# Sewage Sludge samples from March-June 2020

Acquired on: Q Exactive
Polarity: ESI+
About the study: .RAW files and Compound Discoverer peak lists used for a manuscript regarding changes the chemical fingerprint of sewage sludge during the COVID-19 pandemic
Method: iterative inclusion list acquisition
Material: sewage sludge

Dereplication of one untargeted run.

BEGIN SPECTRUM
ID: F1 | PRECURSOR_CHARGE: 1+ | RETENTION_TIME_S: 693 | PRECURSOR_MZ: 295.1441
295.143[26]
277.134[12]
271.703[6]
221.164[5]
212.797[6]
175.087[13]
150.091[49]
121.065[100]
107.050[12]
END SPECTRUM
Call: C18H19N2O2+; most likely C18H18N2O2 as [M+H]+. No structure assigned. Estimated probability 0.90.
Chance of each structure for C18H18N2O2 [M+H]+: O=C(CNCCc1ccc(O)cc1)c1c[nH]c2ccccc12 (in silico): 0.22; none of these: 0.78
Assigned peaks: 107.050 = C7H7O+; 121.065 = C8H9O+; 150.091 = C9H12NO+; 175.087 = C10H11N2O+; 277.134 = C18H17N2O+ loss of H2O; 295.143 = C18H19N2O2+ (precursor)

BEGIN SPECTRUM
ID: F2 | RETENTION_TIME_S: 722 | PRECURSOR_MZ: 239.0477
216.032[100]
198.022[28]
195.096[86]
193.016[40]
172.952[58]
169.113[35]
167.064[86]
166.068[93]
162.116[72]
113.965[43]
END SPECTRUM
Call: Unassigned.

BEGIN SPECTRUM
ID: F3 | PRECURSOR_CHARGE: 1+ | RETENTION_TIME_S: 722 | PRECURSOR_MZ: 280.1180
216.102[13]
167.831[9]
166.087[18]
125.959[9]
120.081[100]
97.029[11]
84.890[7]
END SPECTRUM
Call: C14H18NO5+; most likely C14H17NO5 as [M+H]+. No structure assigned. Likely class: Carboxylic acids and derivatives. Estimated probability 0.97.
Assigned peaks: 97.029 = C5H5O2+; 120.081 = C8H10N+; 166.087 = C9H12NO2+; 216.102 = C13H14NO2+ loss of CH2O2 + H2O

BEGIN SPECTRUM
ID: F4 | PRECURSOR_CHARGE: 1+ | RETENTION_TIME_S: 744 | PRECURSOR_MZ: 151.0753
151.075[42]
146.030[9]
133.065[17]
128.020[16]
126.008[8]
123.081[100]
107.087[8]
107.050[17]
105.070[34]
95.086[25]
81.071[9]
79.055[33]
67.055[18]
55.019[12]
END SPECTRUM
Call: Ion formula C9H11O2+; adduct and structure open. Estimated probability 1.00.
Chance of each structure for C9H12O3 [M+H-H2O]+: 4-(cyclopenten-1-yl)-4-oxobutanoic acid, O=C(O)CCC(=O)C1=CCCC1: 0.12; 3-(4-oxocyclohex-2-en-1-yl)propanoic acid, O=C(O)CCC1C=CC(=O)CC1: 0.08; none of these: 0.80
Assigned peaks: 55.019 = C3H3O+ loss of C6H8O; 67.055 = C5H7+ loss of C4H4O2; 79.055 = C6H7+ loss of C3H4O2; 81.071 = C6H9+ loss of C3H2O2; 95.086 = C7H11+ loss of C2O2; 105.070 = C8H9+ loss of CH2O2; 107.050 = C7H7O+ loss of C2H4O; 107.087 = C8H11+ loss of CO2; 123.081 = C8H11O+ loss of CO; 133.065 = C9H9O+ loss of H2O; 151.075 = C9H11O2+ (precursor)

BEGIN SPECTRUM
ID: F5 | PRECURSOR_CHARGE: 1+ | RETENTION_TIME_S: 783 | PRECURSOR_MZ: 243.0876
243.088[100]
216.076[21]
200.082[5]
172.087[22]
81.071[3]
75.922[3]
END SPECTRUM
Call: [M+H]+ of C12H10N4O2: lumichrome, Cc1cc2nc3[nH]c(=O)[nH]c(=O)c3nc2cc1C, or an isomer much like it. Likely class: Pteridines and derivatives. Estimated probability 0.91.
Chance of each structure for C12H10N4O2 [M+H]+: lumichrome, Cc1cc2nc3[nH]c(=O)[nH]c(=O)c3nc2cc1C: 0.44; 7,9-dimethyl-1H-benzo[g]pteridine-2,4-dione, Cc1cc(C)c2nc3[nH]c(=O)[nH]c(=O)c3nc2c1: 0.04; Cc1nc2cc3c(=O)[nH][nH]c(=O)c3cc2nc1C: 0.04; 6,7-dimethyl-1H-benzo[g]pteridine-2,4-dione, Cc1ccc2nc3[nH]c(=O)[nH]c(=O)c3nc2c1C: 0.03; none of these: 0.45
Assigned peaks: 172.087 = C10H10N3+ loss of C2HNO2; 200.082 = C11H10N3O+ loss of HNCO; 243.088 = C12H11N4O2+ (precursor)

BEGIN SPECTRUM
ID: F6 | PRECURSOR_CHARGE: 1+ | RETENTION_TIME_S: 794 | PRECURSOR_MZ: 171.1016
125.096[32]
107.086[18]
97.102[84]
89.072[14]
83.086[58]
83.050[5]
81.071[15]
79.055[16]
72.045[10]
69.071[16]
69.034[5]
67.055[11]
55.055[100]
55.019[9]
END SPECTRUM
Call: Ion formula C9H15O3+; adduct and structure open. Likely class: Lactones. Estimated probability 1.00.
Assigned peaks: 55.019 = C3H3O+; 55.055 = C4H7+; 67.055 = C5H7+; 69.034 = C4H5O+; 69.071 = C5H9+; 79.055 = C6H7+ loss of C3H8O3; 81.071 = C6H9+ loss of C3H6O3; 83.050 = C5H7O+ loss of C4H8O2; 83.086 = C6H11+ loss of C3H4O3; 97.102 = C7H13+ loss of C2H2O3; 107.086 = C8H11+ loss of CH2O2 + H2O; 125.096 = C8H13O+ loss of CH2O2

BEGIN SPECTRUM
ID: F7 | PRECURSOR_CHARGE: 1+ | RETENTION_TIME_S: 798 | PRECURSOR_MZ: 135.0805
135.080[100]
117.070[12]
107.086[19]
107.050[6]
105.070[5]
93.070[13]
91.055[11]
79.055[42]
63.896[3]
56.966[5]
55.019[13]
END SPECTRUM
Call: Ion formula C9H11O+; adduct and structure open. Estimated probability 1.00.
Assigned peaks: 55.019 = C3H3O+ loss of C6H8; 79.055 = C6H7+ loss of C3H4O; 91.055 = C7H7+ loss of C2H4O; 93.070 = C7H9+ loss of C2H2O; 105.070 = C8H9+ loss of CH2O; 107.050 = C7H7O+ loss of C2H4; 107.086 = C8H11+ loss of CO; 117.070 = C9H9+ loss of H2O; 135.080 = C9H11O+ (precursor)

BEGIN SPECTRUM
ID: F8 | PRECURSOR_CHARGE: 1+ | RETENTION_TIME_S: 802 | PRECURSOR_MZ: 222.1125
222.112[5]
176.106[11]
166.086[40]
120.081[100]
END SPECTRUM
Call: Level 2: C12H15NO3 | [M+H]+ | CCC(=O)NC(Cc1ccccc1)C(=O)O.
Assigned peaks: 120.081 = C8H10N+ phenylalanine immonium; 166.086 = C9H12NO2+ loss of C3H4O; 222.112 = C12H16NO3+ (precursor)

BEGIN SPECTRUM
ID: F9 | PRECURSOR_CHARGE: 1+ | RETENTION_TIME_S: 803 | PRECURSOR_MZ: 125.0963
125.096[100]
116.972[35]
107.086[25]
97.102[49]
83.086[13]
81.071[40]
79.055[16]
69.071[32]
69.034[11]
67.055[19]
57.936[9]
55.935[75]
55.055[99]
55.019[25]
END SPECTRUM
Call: Ion formula C8H13O+; adduct and structure open. Estimated probability 0.95.
Assigned peaks: 55.019 = C3H3O+ loss of C5H10; 55.055 = C4H7+ loss of C4H6O; 67.055 = C5H7+ loss of C3H6O; 69.034 = C4H5O+ loss of C4H8; 69.071 = C5H9+ loss of C3H4O; 79.055 = C6H7+ loss of C2H6O; 81.071 = C6H9+ loss of C2H4O; 83.086 = C6H11+ loss of C2H2O; 97.102 = C7H13+ loss of CO; 107.086 = C8H11+ loss of H2O; 125.096 = C8H13O+ (precursor)

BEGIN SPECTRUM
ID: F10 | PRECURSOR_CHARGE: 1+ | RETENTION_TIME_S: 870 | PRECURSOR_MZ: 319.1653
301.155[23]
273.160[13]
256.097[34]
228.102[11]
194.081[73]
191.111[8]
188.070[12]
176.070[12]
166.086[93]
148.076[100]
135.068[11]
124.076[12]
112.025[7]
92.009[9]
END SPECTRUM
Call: C17H23N2O4+; most likely C17H22N2O4 as [M+H]+. No structure assigned. Estimated probability 0.92.
Assigned peaks: 124.076 = C7H10NO+; 135.068 = C8H9NO+•; 148.076 = C9H10NO+; 166.086 = C9H12NO2+; 188.070 = C11H10NO2+; 194.081 = C10H12NO3+; 228.102 = C14H14NO2+ loss of C3H9NO2; 256.097 = C15H14NO3+ loss of C2H9NO; 301.155 = C17H21N2O3+ loss of H2O

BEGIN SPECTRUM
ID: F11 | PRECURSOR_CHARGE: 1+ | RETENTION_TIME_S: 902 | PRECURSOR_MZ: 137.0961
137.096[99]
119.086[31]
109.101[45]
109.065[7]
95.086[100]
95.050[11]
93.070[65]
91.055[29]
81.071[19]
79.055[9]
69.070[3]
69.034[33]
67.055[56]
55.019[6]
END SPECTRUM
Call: Ion formula C9H13O+; adduct and structure open. Estimated probability 1.00.
Assigned peaks: 55.019 = C3H3O+ loss of C6H10; 67.055 = C5H7+ loss of C4H6O; 69.034 = C4H5O+ loss of C5H8; 79.055 = C6H7+ loss of C3H6O; 81.071 = C6H9+ loss of C3H4O; 91.055 = C7H7+ loss of C2H6O; 93.070 = C7H9+ loss of C2H4O; 95.050 = C6H7O+ loss of C3H6; 95.086 = C7H11+ loss of C2H2O; 109.065 = C7H9O+ loss of C2H4; 109.101 = C8H13+ loss of CO; 119.086 = C9H11+ loss of H2O; 137.096 = C9H13O+ (precursor)

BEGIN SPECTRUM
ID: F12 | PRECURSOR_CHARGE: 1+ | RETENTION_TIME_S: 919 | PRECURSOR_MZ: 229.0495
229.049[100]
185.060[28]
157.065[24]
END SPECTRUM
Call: Ion formula C13H9O4+; adduct and structure open. Estimated probability 0.99.
Chance of each structure for C13H8O4 [M+H]+: Urolithin, O=c1oc2cc(O)ccc2c2ccc(O)cc12: 0.11; none of these: 0.89
Assigned peaks: 157.065 = C11H9O+ loss of C2O3; 185.060 = C12H9O2+ loss of CO2; 229.049 = C13H9O4+ (precursor)

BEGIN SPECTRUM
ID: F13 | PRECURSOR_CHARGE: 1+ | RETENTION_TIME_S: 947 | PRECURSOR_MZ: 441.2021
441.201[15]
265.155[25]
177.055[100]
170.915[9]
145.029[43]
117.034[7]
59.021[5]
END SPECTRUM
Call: [M+H]+ of C24H28N2O6: Diferuloyl putrescine, COc1cc(C=CC(=O)NCCCCNC(=O)C=Cc2ccc(O)c(OC)c2)ccc1O. Likely class: Cinnamic acids and derivatives. Estimated probability 0.93.
Chance of each structure for C24H28N2O6 [M+H]+: Diferuloyl putrescine, COc1cc(C=CC(=O)NCCCCNC(=O)C=Cc2ccc(O)c(OC)c2)ccc1O: 0.93; none of these: 0.07
Assigned peaks: 117.034 = C8H5O+; 145.029 = C9H5O2+; 177.055 = C10H9O3+ feruloyl acylium; 265.155 = C14H21N2O3+; 441.201 = C24H29N2O6+ (precursor)

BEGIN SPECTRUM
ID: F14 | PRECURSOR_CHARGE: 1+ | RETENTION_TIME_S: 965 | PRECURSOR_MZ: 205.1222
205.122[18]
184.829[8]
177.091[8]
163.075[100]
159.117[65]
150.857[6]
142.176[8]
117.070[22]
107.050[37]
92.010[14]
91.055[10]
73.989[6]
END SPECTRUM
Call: [M+H-H2O]+ of C13H18O3: 2-Hydroxyibuprofen, CC(C(=O)O)c1ccc(CC(C)(C)O)cc1. Likely class: Phenylpropanoic acids. Estimated probability 0.91.
Chance of each structure for C13H18O3 [M+H-H2O]+: 2-Hydroxyibuprofen, CC(C(=O)O)c1ccc(CC(C)(C)O)cc1: 0.91; 1-Hydroxyibuprofen, CC(C(=O)O)c1ccc(C(O)C(C)C)cc1: 0.03; none of these: 0.06
Assigned peaks: 91.055 = C7H7+ benzyl/tropylium; 107.050 = C7H7O+ loss of C6H10O; 117.070 = C9H9+ loss of C4H8O2; 159.117 = C12H15+ loss of CH2O2; 163.075 = C10H11O2+ loss of C3H6; 177.091 = C11H13O2+ loss of C2H4; 205.122 = C13H17O2+ (precursor)

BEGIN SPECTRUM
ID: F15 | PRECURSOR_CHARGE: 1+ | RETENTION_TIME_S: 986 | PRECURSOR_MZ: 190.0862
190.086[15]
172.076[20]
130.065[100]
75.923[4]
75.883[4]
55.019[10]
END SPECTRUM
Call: C11H12NO2+; most likely C11H11NO2 as [M+H]+. No structure assigned. Likely class: Indoles and derivatives. Estimated probability 0.98.
Chance of each structure for C11H11NO2 [M+H]+: Indole-3-propionic acid, O=C(O)CCc1c[nH]c2ccccc12: 0.44; none of these: 0.56
Assigned peaks: 55.019 = C3H3O+; 130.065 = C9H8N+ loss of C2H4O2; 172.076 = C11H10NO+ loss of H2O; 190.086 = C11H12NO2+ (precursor)

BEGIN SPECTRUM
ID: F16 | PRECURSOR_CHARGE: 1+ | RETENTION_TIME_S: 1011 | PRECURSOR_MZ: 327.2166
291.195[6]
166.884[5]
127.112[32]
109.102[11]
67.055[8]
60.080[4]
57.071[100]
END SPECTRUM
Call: Ion formula C18H31O5+; adduct and structure open. Estimated probability 0.94.
Assigned peaks: 57.071 = C4H9+; 67.055 = C5H7+; 109.102 = C8H13+; 127.112 = C8H15O+

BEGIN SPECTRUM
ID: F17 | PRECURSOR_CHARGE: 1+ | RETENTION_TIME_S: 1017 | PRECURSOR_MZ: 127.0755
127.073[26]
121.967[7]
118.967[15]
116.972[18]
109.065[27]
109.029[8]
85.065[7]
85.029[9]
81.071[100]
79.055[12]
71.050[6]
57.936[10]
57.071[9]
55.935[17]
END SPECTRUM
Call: C7H11O2+; most likely C7H10O2 as [M+H]+. No structure assigned. Estimated probability 0.98.
Chance of each structure for C7H10O2 [M+H]+: 1-Cyclohexene-1-carboxylic acid, O=C(O)C1=CCCCC1: 0.09; 2,4-dimethyl-2,3-dihydropyran-6-one, CC1=CC(=O)OC(C)C1: 0.04; none of these: 0.87
Assigned peaks: 57.071 = C4H9+ loss of C3H2O2; 71.050 = C4H7O+ loss of C3H4O; 79.055 = C6H7+ loss of CH4O2; 81.071 = C6H9+ loss of CH2O2; 85.029 = C4H5O2+ loss of C3H6; 85.065 = C5H9O+ loss of C2H2O; 109.065 = C7H9O+ loss of H2O

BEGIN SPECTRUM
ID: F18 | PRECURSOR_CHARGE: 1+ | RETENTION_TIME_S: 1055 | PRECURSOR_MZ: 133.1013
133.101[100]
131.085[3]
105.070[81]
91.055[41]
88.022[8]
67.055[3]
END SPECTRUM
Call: Ion formula C10H13+; adduct and structure open. Estimated probability 1.00.
Assigned peaks: 91.055 = C7H7+ loss of C3H6; 105.070 = C8H9+ loss of C2H4; 133.101 = C10H13+ (precursor)

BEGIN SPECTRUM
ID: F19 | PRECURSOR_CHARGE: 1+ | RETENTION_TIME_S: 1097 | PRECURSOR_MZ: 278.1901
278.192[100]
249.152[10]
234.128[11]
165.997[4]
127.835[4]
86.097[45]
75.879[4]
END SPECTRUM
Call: Ion formula C20H24N+; adduct and structure open. Estimated probability 0.99.
Assigned peaks: 86.097 = C5H12N+; 234.128 = C17H16N+ loss of C3H8; 249.152 = C18H19N+•; 278.192 = C20H24N+ (precursor)

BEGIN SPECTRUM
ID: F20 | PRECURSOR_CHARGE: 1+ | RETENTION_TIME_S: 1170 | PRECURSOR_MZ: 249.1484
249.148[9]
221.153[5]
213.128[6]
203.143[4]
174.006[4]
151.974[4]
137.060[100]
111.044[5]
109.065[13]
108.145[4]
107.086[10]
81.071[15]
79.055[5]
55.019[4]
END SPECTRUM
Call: Ion formula C15H21O3+; adduct and structure open. Estimated probability 1.00.
Assigned peaks: 79.055 = C6H7+; 81.071 = C6H9+; 107.086 = C8H11+; 109.065 = C7H9O+; 111.044 = C6H7O2+; 137.060 = C8H9O2+; 203.143 = C14H19O+ loss of CH2O2; 213.128 = C15H17O+ loss of 2 H2O; 221.153 = C14H21O2+ loss of CO; 249.148 = C15H21O3+ (precursor)

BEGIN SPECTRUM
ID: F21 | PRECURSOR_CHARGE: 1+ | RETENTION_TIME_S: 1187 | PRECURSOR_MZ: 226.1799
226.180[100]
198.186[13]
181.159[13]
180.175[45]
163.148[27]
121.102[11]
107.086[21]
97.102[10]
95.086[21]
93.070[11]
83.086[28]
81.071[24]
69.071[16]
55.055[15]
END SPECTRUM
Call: Ion formula C13H24NO2+; adduct and structure open. Estimated probability 1.00.
Assigned peaks: 55.055 = C4H7+; 69.071 = C5H9+; 81.071 = C6H9+; 83.086 = C6H11+; 93.070 = C7H9+; 95.086 = C7H11+; 97.102 = C7H13+; 107.086 = C8H11+; 121.102 = C9H13+; 163.148 = C12H19+ loss of CH5NO2; 180.175 = C12H22N+ loss of CH2O2; 181.159 = C12H21O+ loss of CH3NO; 198.186 = C12H24NO+ loss of CO; 226.180 = C13H24NO2+ (precursor)

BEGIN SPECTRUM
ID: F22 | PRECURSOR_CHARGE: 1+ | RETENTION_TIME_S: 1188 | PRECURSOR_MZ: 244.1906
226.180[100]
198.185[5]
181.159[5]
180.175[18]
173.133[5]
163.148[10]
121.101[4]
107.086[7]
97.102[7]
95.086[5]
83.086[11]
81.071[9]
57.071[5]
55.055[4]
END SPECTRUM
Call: C13H26NO3+; most likely C13H25NO3 as [M+H]+. No structure assigned. Likely class: Fatty Acyls. Estimated probability 0.98.
Chance of each structure for C13H25NO3 [M+H]+: 13-amino-13-oxotridecanoic acid, NC(=O)CCCCCCCCCCCC(=O)O (in silico): 0.21; none of these: 0.79
Assigned peaks: 57.071 = C4H9+; 81.071 = C6H9+; 83.086 = C6H11+; 95.086 = C7H11+; 97.102 = C7H13+; 107.086 = C8H11+; 163.148 = C12H19+ loss of CH7NO3; 173.133 = C13H17+ loss of H9NO3; 180.175 = C12H22N+ loss of CH2O2 + H2O; 181.159 = C12H21O+ loss of CH5NO2; 198.185 = C12H24NO+ loss of CH2O2; 226.180 = C13H24NO2+ loss of H2O

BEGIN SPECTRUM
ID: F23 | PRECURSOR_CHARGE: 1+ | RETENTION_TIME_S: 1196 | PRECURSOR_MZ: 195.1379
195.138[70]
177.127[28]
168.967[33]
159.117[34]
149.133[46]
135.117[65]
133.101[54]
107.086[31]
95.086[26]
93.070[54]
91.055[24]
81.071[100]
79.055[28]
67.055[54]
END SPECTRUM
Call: Ion formula C12H19O2+; adduct and structure open. Estimated probability 1.00.
Assigned peaks: 67.055 = C5H7+; 79.055 = C6H7+; 81.071 = C6H9+; 91.055 = C7H7+; 93.070 = C7H9+; 95.086 = C7H11+; 107.086 = C8H11+ loss of C4H8O2; 133.101 = C10H13+ loss of C2H6O2; 135.117 = C10H15+ loss of C2H4O2; 149.133 = C11H17+ loss of CH2O2; 159.117 = C12H15+ loss of 2 H2O; 195.138 = C12H19O2+ (precursor)

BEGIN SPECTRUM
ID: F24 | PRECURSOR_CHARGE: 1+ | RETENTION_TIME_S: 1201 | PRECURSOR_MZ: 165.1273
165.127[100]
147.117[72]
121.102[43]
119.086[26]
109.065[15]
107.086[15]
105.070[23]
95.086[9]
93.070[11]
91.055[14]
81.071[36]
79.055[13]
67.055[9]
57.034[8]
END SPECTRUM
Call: Ion formula C11H17O+; adduct and structure open. Likely class: Organooxygen compounds. Estimated probability 1.00.
Assigned peaks: 57.034 = C3H5O+; 67.055 = C5H7+ loss of C6H10O; 79.055 = C6H7+ loss of C5H10O; 81.071 = C6H9+ loss of C5H8O; 91.055 = C7H7+ loss of C4H10O; 93.070 = C7H9+ loss of C4H8O; 95.086 = C7H11+ loss of C4H6O; 105.070 = C8H9+ loss of C3H8O; 107.086 = C8H11+ loss of C3H6O; 109.065 = C7H9O+ loss of C4H8; 119.086 = C9H11+ loss of C2H6O; 121.102 = C9H13+ loss of C2H4O; 147.117 = C11H15+ loss of H2O; 165.127 = C11H17O+ (precursor)

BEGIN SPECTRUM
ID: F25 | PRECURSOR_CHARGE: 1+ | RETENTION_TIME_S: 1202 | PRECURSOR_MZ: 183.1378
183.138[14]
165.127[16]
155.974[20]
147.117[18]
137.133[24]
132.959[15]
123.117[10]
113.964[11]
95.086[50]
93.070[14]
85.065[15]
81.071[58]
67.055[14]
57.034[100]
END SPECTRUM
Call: Ion formula C11H19O2+; adduct and structure open. Estimated probability 1.00.
Assigned peaks: 57.034 = C3H5O+; 67.055 = C5H7+; 81.071 = C6H9+; 85.065 = C5H9O+ loss of C6H10O; 93.070 = C7H9+ loss of C4H10O2; 95.086 = C7H11+ loss of C4H8O2; 123.117 = C9H15+ loss of C2H4O2; 137.133 = C10H17+ loss of CH2O2; 147.117 = C11H15+ loss of 2 H2O; 165.127 = C11H17O+ loss of H2O; 183.138 = C11H19O2+ (precursor)

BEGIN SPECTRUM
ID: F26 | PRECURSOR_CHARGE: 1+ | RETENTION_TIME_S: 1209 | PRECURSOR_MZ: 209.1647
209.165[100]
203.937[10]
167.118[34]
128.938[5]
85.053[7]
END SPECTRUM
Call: C12H21N2O+; most likely C12H20N2O as [M+H]+. No structure assigned. Estimated probability 0.90.
Assigned peaks: 167.118 = C9H15N2O+ loss of C3H6; 209.165 = C12H21N2O+ (precursor)

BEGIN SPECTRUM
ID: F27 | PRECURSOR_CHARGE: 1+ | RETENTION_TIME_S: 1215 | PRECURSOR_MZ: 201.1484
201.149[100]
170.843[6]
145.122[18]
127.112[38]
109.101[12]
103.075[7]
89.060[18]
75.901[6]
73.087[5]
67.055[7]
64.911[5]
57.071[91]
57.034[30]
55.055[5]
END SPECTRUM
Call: Ion formula C11H21O3+; adduct and structure open. Estimated probability 1.00.
Assigned peaks: 55.055 = C4H7+; 57.034 = C3H5O+; 57.071 = C4H9+; 67.055 = C5H7+; 103.075 = C5H11O2+ loss of C6H10O; 109.101 = C8H13+ loss of C3H8O3; 127.112 = C8H15O+ loss of C3H6O2; 145.122 = C8H17O2+ loss of C3H4O; 201.149 = C11H21O3+ (precursor)

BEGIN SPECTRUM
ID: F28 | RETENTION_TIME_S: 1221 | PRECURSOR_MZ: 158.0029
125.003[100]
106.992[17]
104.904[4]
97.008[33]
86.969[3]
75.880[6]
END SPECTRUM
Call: No confident match or formula.

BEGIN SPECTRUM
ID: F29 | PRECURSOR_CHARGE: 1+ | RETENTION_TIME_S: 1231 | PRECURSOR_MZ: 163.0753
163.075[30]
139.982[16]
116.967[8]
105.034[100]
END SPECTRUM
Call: C10H11O2+; most likely C10H10O2 as [M+H]+. No structure assigned. Estimated probability 0.90.
Chance of each structure for C10H10O2 [M+H]+: Allyl benzoate, C=CCOC(=O)c1ccccc1: 0.31; Benzoylacetone, CC(=O)CC(=O)c1ccccc1: 0.10; 1-(7-methoxycyclohepta-1,3,4,6-tetraen-1-yl)ethanone, COC1=CC=C=CC=C1C(C)=O: 0.03; none of these: 0.56
Assigned peaks: 105.034 = C7H5O+ loss of C3H6O; 163.075 = C10H11O2+ (precursor)

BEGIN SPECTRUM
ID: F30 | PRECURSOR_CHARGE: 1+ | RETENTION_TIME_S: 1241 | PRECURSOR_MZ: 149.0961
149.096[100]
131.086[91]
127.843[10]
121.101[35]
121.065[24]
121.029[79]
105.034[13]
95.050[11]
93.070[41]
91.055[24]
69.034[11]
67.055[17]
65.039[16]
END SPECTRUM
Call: Ion formula C10H13O+; adduct and structure open. Estimated probability 1.00.
Assigned peaks: 65.039 = C5H5+ loss of C5H8O; 67.055 = C5H7+ loss of C5H6O; 69.034 = C4H5O+ loss of C6H8; 91.055 = C7H7+ loss of C3H6O; 93.070 = C7H9+ loss of C3H4O; 95.050 = C6H7O+ loss of C4H6; 105.034 = C7H5O+ loss of C3H8; 121.065 = C8H9O+ loss of C2H4; 121.101 = C9H13+ loss of CO; 131.086 = C10H11+ loss of H2O; 149.096 = C10H13O+ (precursor)

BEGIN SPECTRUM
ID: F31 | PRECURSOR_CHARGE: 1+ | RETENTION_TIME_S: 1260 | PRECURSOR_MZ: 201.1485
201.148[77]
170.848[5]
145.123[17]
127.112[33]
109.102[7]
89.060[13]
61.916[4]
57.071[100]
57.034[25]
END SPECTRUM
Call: Ion formula C11H21O3+; adduct and structure open. Estimated probability 1.00.
Assigned peaks: 57.034 = C3H5O+; 57.071 = C4H9+; 109.102 = C8H13+ loss of C3H8O3; 127.112 = C8H15O+ loss of C3H6O2; 145.123 = C8H17O2+ loss of C3H4O; 201.148 = C11H21O3+ (precursor)

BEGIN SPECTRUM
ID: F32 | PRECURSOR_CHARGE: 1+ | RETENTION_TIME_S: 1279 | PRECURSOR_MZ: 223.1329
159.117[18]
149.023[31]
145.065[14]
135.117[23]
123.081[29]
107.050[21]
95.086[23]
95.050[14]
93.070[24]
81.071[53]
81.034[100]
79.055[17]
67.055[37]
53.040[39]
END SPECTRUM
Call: Ion formula C13H19O3+; adduct and structure open. Estimated probability 1.00.
Assigned peaks: 53.040 = C4H5+; 67.055 = C5H7+; 79.055 = C6H7+; 81.034 = C5H5O+; 81.071 = C6H9+; 93.070 = C7H9+; 95.050 = C6H7O+; 95.086 = C7H11+; 107.050 = C7H7O+; 123.081 = C8H11O+; 135.117 = C10H15+ loss of C3H4O3; 145.065 = C10H9O+ loss of C3H10O2; 159.117 = C12H15+ loss of CH2O2 + H2O

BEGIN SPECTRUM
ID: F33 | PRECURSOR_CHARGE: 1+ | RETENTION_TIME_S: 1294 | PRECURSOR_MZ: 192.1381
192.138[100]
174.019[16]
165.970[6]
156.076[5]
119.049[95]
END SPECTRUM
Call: Ion formula C12H18NO+; adduct and structure open. Likely class: Benzene and substituted derivatives. Estimated probability 1.00.
Assigned peaks: 119.049 = C8H7O+ loss of C4H11N; 192.138 = C12H18NO+ (precursor)
